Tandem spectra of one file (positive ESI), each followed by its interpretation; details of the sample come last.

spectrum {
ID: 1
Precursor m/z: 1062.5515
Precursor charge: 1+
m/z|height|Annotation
111.0443|100.0|C6H7O2+
83.0497|47.1|C5H7O+
129.0547|41.5|C6H9O3+
411.2887|34.2|C27H39O3+
239.0910|31.6|C12H15O5+
127.0390|29.6|C6H7O3+
429.2995|29.6|C27H41O4+
145.0494|25.1|C6H9O4+
291.1076|16.7|C12H19O8+
257.1017|15.9|C12H17O6+
273.0963|15.6|C12H17O7+
85.0288|15.5|C4H5O2+
255.0864|14.5|C12H15O6+
393.2799|11.9|C27H37O2+
163.0595|9.7|C6H11O5+
103.0394|9.1|C4H7O3+
85.0654|7.3|C5H9O+
189.0755|6.5|C8H13O5+
591.3524|6.2|C33H51O9+
153.0543|6.1|C8H9O3+
213.0761|5.9|C10H13O5+
419.1551|5.7|C18H27O11+
179.1064|5.7|C11H15O2+
195.0645|5.4|C10H11O4+
269.1899|4.9|C19H25O+
165.0907|4.9|C10H13O2+
573.3364|4.6|
171.0649|4.4|C8H11O4+
}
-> C51H84NO22+; most likely C51H80O22 as [M+NH4]+. No structure assigned. Class: Steroids and steroid derivatives. Estimated probability 0.99. Retention 344 s.

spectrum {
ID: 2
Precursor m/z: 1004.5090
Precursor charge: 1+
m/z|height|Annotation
129.0547|100.0|C6H9O3+
411.2890|88.6|C27H39O3+
429.2999|70.8|C27H41O4+
111.0443|67.2|C6H7O2+
233.0655|46.5|C9H13O7+
361.1123|41.8|C15H21O10+
393.2784|39.8|C27H37O2+
239.0911|38.5|C12H15O5+
83.0497|31.1|C5H7O+
257.1023|25.9|C12H17O6+
85.0290|23.3|C4H5O2+
153.0546|21.3|C8H9O3+
105.0185|19.6|C3H5O4+
85.0653|17.5|C5H9O+
179.1066|14.3|C11H15O2+
213.0752|11.9|C10H13O5+
71.0498|11.7|C4H7O+
343.1011|10.9|C15H19O9+
215.0541|10.5|C9H11O6+
165.0914|10.4|C10H13O2+
269.1897|9.5|C19H25O+
147.0654|9.0|C6H11O4+
157.0496|9.0|C7H9O4+
141.0913|8.5|C8H13O2+
591.3521|8.4|C33H51O9+
251.1788|8.3|C19H23+
195.0654|7.9|C10H11O4+
379.1235|7.6|C15H23O11+
}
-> C48H78NO21+; most likely C48H74O21 as [M+NH4]+. No structure assigned. Class: Steroids and steroid derivatives. Estimated probability 0.97. Retention 346 s.

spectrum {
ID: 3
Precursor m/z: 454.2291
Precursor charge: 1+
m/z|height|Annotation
159.1016|100.0|C8H15O3+
243.1591|39.3|C13H23O4+
85.0653|10.0|C5H9O+
57.0707|3.2|
335.1341|2.6|
141.0185|2.3|
261.0969|2.2|
}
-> C19H36NO11+; most likely C19H32O11 as [M+NH4]+. No structure assigned. Estimated probability 0.99. Retention 366 s.

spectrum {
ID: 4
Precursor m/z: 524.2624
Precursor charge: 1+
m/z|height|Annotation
277.1798|100.0|C17H25O3+
351.2165|58.3|C20H31O5+
431.1829|32.3|C20H32O8P+ loss of C3H11NO2
295.1902|14.4|C17H27O4+
492.2353|12.7|C22H39NO9P+ loss of CH4O
137.0597|9.1|C8H9O2+
249.1848|8.6|C16H25O2+
474.2249|7.3|C22H37NO8P+ loss of CH6O2
320.2219|7.0|C19H30NO3+
383.2426|7.0|C21H35O6+
62.0608|4.8|C2H8NO+
231.1742|4.8|C16H23O+
524.2615|2.8|C23H43NO10P+ (precursor)
216.0635|2.6|
203.1797|2.3|
}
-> C23H43NO10P+; most likely C23H42NO10P as [M+H]+. No structure assigned. This ion alone may not settle the call. Estimated probability 0.91. Retention 375 s.

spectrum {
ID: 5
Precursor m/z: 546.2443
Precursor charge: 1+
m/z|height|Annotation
503.2013|100.0|C21H37NaO10P+ loss of C2H5N
546.2435|53.0|C23H42NNaO10P+ (precursor)
405.2249|35.7|C21H34NaO6+
423.2348|33.0|C21H36NaO7+
485.1906|26.6|C21H35NaO9P+ loss of C2H7NO
471.1761|14.0|C20H33NaO9P+ loss of C3H9NO
453.1646|6.8|
373.1989|5.8|
195.0030|3.4|
331.1882|3.3|
349.1982|2.7|
277.1788|2.7|
391.2094|2.5|
176.9935|2.1|
}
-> C23H42NNaO10P+; most likely C23H42NO10P as [M+Na]+. No structure assigned. Estimated probability 0.98. Retention 375 s.
Candidates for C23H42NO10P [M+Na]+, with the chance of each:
  CCCCCC(O)C=CC1C(O)CC(O)C1CC=CCC(=O)OC(CO)COP(=O)(O)OCCN (in silico) 12%
  other 88%

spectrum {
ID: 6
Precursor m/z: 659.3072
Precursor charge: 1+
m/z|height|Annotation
341.1495|100.0|C19H21N2O4+
494.2285|61.7|C27H32N3O6+
506.2286|46.6|C28H32N3O6+
383.1590|38.2|C21H23N2O5+
385.1749|31.3|C21H25N2O5+
373.1761|30.4|C20H25N2O5+
166.0864|29.7|C9H12NO2+
462.2023|18.4|C26H28N3O5+
446.2036|13.7|
474.2024|11.2|C27H28N3O5+
138.0917|10.9|C8H12NO+
179.9801|9.5|
384.1711|9.0|C24H22N3O2+
299.1389|8.8|C17H19N2O3+
392.8016|8.3|
422.7847|7.5|
136.8946|6.5|
52.0143|5.5|
}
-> Composition C36H43N4O8+; not identified further. Class: Tetrapyrroles and derivatives. Estimated probability 0.99. Retention 420 s.

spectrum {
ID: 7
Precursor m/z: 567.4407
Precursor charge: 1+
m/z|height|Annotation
567.4404|100.0|C37H59O4+ (precursor)
121.1013|25.7|C9H13+
93.0703|18.9|C7H9+
95.0859|14.5|C7H11+
81.0704|13.7|C6H9+
79.0548|13.6|C6H7+
135.1168|9.8|C10H15+
107.0858|9.3|C8H11+
133.1012|9.1|C10H13+
67.0549|8.9|C5H7+
109.1014|8.5|C8H13+
511.4152|8.0|C34H55O3+ loss of C3H4O
119.0857|7.1|C9H11+
145.1011|6.9|C11H13+
173.1326|6.6|C13H17+
159.1167|6.2|C12H15+
147.1170|5.5|C11H15+
105.0701|5.4|C8H9+
493.4049|5.4|C34H53O2+ loss of C3H6O2
215.1794|4.9|C16H23+
261.2206|4.9|C18H29O+
91.0546|4.7|C7H7+
149.1324|4.6|C11H17+
131.0857|4.1|C10H11+
69.0705|3.7|C5H9+
123.1171|3.6|C9H15+
83.0860|3.5|C6H11+
55.0551|3.4|C4H7+
}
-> Composition C37H59O4+; not identified further. Estimated probability 0.99. Retention 439 s.

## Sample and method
Species: Ensete ventricosum
MS platform: Orbitrap Fusion
Material: leaf
Setting: botanical garden, adult live plants
Project: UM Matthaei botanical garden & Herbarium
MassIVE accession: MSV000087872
